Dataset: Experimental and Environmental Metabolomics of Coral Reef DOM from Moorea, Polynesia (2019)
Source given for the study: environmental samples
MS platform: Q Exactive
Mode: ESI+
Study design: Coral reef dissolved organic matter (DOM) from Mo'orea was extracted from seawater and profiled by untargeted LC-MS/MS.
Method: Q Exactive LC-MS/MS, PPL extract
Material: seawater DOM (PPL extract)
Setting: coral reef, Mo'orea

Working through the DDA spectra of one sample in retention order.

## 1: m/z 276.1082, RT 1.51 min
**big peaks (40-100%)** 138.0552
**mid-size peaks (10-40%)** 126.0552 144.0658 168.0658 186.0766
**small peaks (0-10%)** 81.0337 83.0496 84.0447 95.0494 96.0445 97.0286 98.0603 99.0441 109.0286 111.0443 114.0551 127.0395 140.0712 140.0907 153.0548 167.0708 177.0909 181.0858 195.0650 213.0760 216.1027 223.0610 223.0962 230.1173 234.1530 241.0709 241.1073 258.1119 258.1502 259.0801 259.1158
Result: Composition C11H18NO7+; not identified further. Confidence 1.00.
Peak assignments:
- 186.0766 C8H12NO4+ loss of C3H6O3
- 168.0658 C8H10NO3+ loss of C3H8O4
- 144.0658 C6H10NO3+ loss of C5H8O4
- 138.0552 C7H8NO2+ loss of C4H10O5
- 126.0552 C6H8NO2+ loss of C5H10O5
- 98.0603 C5H8NO+ loss of C6H10O6
- 96.0445 C5H6NO+ loss of C6H12O6

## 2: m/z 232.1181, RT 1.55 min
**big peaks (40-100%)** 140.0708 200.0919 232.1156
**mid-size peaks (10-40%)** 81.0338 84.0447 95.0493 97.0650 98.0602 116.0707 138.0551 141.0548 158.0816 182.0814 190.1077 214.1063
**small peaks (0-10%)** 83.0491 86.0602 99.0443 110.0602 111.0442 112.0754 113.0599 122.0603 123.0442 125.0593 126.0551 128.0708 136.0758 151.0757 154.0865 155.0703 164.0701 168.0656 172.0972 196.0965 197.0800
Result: Composition C10H18NO5+; not identified further. Confidence 1.00.
Peak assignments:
- 232.1156 C10H18NO5+ precursor
- 200.0919 C9H14NO4+ loss of CH4O
- 196.0965 C10H14NO3+ loss of 2 H2O
- 190.1077 C8H16NO4+ loss of C2H2O
- 182.0814 C9H12NO3+ loss of CH6O2
- 172.0972 C8H14NO3+ loss of C2H4O2
- 168.0656 C8H10NO3+ loss of C2H8O2
- 164.0701 C9H10NO2+ loss of CH8O3
- 158.0816 C7H12NO3+ loss of C3H6O2
- 155.0703 C8H11O3+ loss of C2H7NO2
- 154.0865 C8H12NO2+ loss of C2H6O3
- 151.0757 C9H11O2+ loss of CH7NO3
- 141.0548 C7H9O3+ loss of C3H9NO2
- 140.0708 C7H10NO2+ loss of C3H8O3
- 138.0551 C7H8NO2+ loss of C3H10O3
- 136.0758 C8H10NO+ loss of C2H8O4
- 128.0708 C6H10NO2+ loss of C4H8O3
- 126.0551 C6H8NO2+ loss of C4H10O3
- 125.0593 C7H9O2+ loss of C3H9NO3
- 123.0442 C7H7O2+ loss of C3H11NO3
- 122.0603 C7H8NO+ loss of C3H10O4
- 116.0707 C5H10NO2+ loss of C5H8O3
- 113.0599 C6H9O2+ loss of C4H9NO3
- 112.0754 C6H10NO+ loss of C4H8O4
- 111.0442 C6H7O2+ loss of C4H11NO3
- 110.0602 C6H8NO+ loss of C4H10O4
- 99.0443 C5H7O2+ loss of C5H11NO3
- 98.0602 C5H8NO+ loss of C5H10O4
- 97.0650 C6H9O+ loss of C4H9NO4
- 95.0493 C6H7O+ loss of C4H11NO4
- 86.0602 C4H8NO+ loss of C6H10O4
- 84.0447 C4H6NO+ loss of C6H12O4
- 83.0491 C5H7O+ loss of C5H11NO4
- 81.0338 C5H5O+ loss of C5H13NO4

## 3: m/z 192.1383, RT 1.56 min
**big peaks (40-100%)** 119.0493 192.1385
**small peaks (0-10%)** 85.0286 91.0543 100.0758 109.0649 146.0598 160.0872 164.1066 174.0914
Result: Composition C12H18NO+; not identified further. Likely class: Benzene and substituted derivatives. Confidence 1.00.
Peak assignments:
- 192.1385 C12H18NO+ precursor
- 119.0493 C8H7O+ loss of C4H11N
- 100.0758 C5H10NO+ loss of C7H8

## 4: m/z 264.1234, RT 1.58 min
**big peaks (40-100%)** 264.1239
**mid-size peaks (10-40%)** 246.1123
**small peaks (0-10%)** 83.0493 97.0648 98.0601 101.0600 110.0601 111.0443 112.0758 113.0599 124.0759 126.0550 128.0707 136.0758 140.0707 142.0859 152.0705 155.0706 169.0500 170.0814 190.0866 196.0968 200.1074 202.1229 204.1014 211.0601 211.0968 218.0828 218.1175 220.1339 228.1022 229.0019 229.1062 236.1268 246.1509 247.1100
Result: Composition C14H18NO4+; not identified further. Confidence 1.00.
Peak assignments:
- 264.1239 C14H18NO4+ precursor
- 246.1123 C14H16NO3+ loss of H2O
- 228.1022 C14H14NO2+ loss of 2 H2O
- 220.1339 C13H18NO2+ loss of CO2
- 218.1175 C13H16NO2+ loss of CH2O2
- 211.0968 C11H15O4+ loss of C3H3N
- 204.1014 C12H14NO2+ loss of C2H4O2
- 202.1229 C13H16NO+ loss of CH2O3
- 200.1074 C13H14NO+ loss of CH2O2 + H2O
- 196.0968 C10H14NO3+ loss of C4H4O
- 190.0866 C11H12NO2+ loss of C3H6O2
- 170.0814 C8H12NO3+ loss of C6H6O
- 169.0500 C8H9O4+ loss of C6H9N
- 155.0706 C8H11O3+ loss of C6H7NO
- 152.0705 C8H10NO2+ loss of C6H8O2
- 142.0859 C7H12NO2+ loss of C7H6O2
- 140.0707 C7H10NO2+ loss of C7H8O2
- 136.0758 C8H10NO+ loss of C6H8O3
- 128.0707 C6H10NO2+ loss of C8H8O2
- 126.0550 C6H8NO2+ loss of C8H10O2
- 124.0759 C7H10NO+ loss of C7H8O3
- 113.0599 C6H9O2+ loss of C8H9NO2
- 112.0758 C6H10NO+ loss of C8H8O3
- 111.0443 C6H7O2+ loss of C8H11NO2
- 110.0601 C6H8NO+ loss of C8H10O3
- 101.0600 C5H9O2+ loss of C9H9NO2
- 98.0601 C5H8NO+ loss of C9H10O3
- 97.0648 C6H9O+ loss of C8H9NO3
- 83.0493 C5H7O+ loss of C9H11NO3

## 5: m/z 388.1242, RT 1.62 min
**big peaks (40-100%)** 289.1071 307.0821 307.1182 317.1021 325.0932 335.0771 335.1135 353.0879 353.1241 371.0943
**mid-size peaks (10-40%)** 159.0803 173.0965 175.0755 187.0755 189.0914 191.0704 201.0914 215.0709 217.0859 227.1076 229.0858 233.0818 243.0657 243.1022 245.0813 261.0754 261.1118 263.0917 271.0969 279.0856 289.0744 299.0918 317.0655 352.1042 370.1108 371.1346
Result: Ion C16H22NO10+, likely [M+NH4]+ of C16H18O10; structure open. Confidence 0.93.
Peak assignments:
- 353.0879 C16H17O9+ loss of H2O + NH3
- 352.1042 C16H18NO8+ loss of 2 H2O
- 335.0771 C16H15O8+ loss of 2 H2O + NH3
- 325.0932 C15H17O8+ loss of CH5NO2
- 317.0655 C16H13O7+ loss of H9NO3
- 307.0821 C15H15O7+ loss of CH7NO3
- 263.0917 C14H15O5+ loss of C2H7NO5
- 261.1118 C15H17O4+ loss of CH5NO6
- 261.0754 C14H13O5+ loss of C2H9NO5
- 245.0813 C14H13O4+ loss of C2H9NO6
- 243.1022 C15H15O3+ loss of CH7NO7
- 243.0657 C14H11O4+ loss of C2H11NO6
- 233.0818 C13H13O4+ loss of C3H9NO6
- 229.0858 C14H13O3+ loss of C2H9NO7
- 227.1076 C15H15O2+ loss of CH7NO8
- 217.0859 C13H13O3+ loss of C3H9NO7
- 215.0709 C13H11O3+ loss of C3H11NO7
- 201.0914 C13H13O2+ loss of C3H9NO8
- 191.0704 C11H11O3+ loss of C5H11NO7
- 189.0914 C12H13O2+ loss of C4H9NO8
- 187.0755 C12H11O2+
- 175.0755 C11H11O2+
- 173.0965 C12H13O+
- 159.0803 C11H11O+
